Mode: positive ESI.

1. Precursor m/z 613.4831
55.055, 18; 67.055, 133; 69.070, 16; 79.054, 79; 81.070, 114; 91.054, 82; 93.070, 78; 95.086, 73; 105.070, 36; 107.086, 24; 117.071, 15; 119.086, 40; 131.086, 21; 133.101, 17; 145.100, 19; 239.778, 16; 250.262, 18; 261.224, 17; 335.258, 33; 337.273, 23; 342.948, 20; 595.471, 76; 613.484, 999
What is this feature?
Ion C39H65O5+, likely [M+H]+ of C39H64O5; structure open. Retention time: 19.9 min.

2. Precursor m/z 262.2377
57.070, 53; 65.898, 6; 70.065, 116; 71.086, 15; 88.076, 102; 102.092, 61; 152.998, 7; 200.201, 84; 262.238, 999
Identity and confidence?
The ion is C14H32NO3+. Retention time: 15.0 min.

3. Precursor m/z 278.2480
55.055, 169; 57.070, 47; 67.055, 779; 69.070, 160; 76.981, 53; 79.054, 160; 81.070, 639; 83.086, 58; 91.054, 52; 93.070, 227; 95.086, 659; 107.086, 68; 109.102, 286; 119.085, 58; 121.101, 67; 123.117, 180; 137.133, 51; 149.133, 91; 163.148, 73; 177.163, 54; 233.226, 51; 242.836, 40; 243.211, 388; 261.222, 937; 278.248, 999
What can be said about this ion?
The ion is C18H32NO+. Retention time: 18.7 min.

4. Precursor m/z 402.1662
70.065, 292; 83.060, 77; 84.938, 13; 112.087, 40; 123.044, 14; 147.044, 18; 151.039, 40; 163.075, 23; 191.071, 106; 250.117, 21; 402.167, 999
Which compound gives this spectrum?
Best formula C20H23N3O6 as [M+H]+; not identified further. Retention time: 8.8 min.

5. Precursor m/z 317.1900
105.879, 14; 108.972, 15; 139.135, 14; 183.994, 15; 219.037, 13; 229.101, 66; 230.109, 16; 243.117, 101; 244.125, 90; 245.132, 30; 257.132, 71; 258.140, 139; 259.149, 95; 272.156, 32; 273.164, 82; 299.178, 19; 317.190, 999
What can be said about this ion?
The ion is C23H25O+. Retention time: 17.5 min.

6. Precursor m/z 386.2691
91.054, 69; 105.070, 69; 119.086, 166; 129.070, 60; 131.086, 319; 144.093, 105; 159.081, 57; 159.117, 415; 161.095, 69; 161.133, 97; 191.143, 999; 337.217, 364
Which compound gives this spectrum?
Ion C24H36NO3+, likely [M+NH4]+ of C24H32O3; structure open. Retention time: 19.3 min.

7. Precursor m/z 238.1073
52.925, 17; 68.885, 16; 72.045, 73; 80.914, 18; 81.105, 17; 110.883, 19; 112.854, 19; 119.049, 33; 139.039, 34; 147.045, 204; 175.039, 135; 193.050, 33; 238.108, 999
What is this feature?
The ion is C12H16NO4+. Retention time: 7.8 min.

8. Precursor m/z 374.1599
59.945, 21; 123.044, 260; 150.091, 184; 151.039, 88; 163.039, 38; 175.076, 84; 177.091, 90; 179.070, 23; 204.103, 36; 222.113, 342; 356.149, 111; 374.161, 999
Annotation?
Ion C20H24NO6+, likely [M+H]+ of C20H23NO6; structure open. Likely class: Flavonoids. Retention time: 10.4 min.
Possible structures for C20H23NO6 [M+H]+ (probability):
Oc1ccc(C2Oc3cc(O)c(C4CCCCN4)c(O)c3CC2O)cc1O (in silico), p=8%
Oc1ccc(C2Oc3c(c(O)cc(O)c3C3CCCCN3)CC2O)cc1O (in silico), p=4%
none of these, p=88%

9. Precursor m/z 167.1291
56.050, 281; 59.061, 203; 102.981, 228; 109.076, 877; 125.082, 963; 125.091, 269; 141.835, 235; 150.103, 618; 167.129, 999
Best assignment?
The ion is C8H15N4+. Retention time: 21.1 min.

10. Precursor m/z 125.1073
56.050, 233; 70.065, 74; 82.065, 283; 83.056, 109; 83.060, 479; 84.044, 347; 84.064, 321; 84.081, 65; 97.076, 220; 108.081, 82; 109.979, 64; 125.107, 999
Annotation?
The ion is C7H13N2+. Retention time: 21.6 min.

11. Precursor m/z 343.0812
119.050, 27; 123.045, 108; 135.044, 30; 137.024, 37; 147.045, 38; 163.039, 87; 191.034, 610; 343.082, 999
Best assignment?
Ion C18H15O7+, likely [M+H]+ of C18H14O7; structure open. Retention time: 14.4 min.
Possible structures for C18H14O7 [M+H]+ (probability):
O=c1ccc2c(O)cc3c(c2o1)CC(O)C(c1ccc(O)c(O)c1)O3, p=14%
Phyllocoumarin, O=c1ccc2c3c(c(O)cc2o1)CC(O)C(c1ccc(O)c(O)c1)O3, p=10%
none of these, p=76%

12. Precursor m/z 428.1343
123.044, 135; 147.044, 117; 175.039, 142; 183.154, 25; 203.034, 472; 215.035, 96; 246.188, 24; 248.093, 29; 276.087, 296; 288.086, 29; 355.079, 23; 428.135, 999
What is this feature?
The ion is C22H22NO8+. Retention time: 15.3 min.

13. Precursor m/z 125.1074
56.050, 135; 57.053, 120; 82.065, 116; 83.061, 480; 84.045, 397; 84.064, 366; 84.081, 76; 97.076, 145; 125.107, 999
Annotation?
The ion is C7H13N2+. Retention time: 21.2 min.

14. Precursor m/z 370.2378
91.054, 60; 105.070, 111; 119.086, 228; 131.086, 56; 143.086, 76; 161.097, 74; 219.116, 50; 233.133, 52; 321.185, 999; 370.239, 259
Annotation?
The ion is C23H32NO3+. Retention time: 18.1 min.

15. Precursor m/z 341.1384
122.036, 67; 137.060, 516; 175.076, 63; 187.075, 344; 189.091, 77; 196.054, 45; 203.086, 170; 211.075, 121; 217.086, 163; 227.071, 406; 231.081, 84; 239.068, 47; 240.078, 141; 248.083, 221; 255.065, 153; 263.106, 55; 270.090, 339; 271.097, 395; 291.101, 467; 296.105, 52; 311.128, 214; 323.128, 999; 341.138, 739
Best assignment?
The ion is C20H21O5+. Retention time: 16.0 min.

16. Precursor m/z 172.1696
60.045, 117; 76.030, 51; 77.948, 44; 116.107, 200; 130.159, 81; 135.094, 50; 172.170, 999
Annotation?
Ion C10H22NO+, likely [M+H]+ of C10H21NO; structure open. Likely class: Carboxylic acids and derivatives. Retention time: 17.1 min.
Possible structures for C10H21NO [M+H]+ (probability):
N,N-Dibutylacetamide, CCCCN(CCCC)C(C)=O, p=12%
none of these, p=88%

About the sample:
Source: Camellia sinensis
MS platform: Thermo Q-Exactive Focus
Time: 3 years storage
Material: dark tea leaves
Factory: Yunnan Menghai Tea Factory
Treatment: Pu-erh tea
Title: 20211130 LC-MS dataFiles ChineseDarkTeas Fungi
Keywords: Chinese dark teas, fungi
Repository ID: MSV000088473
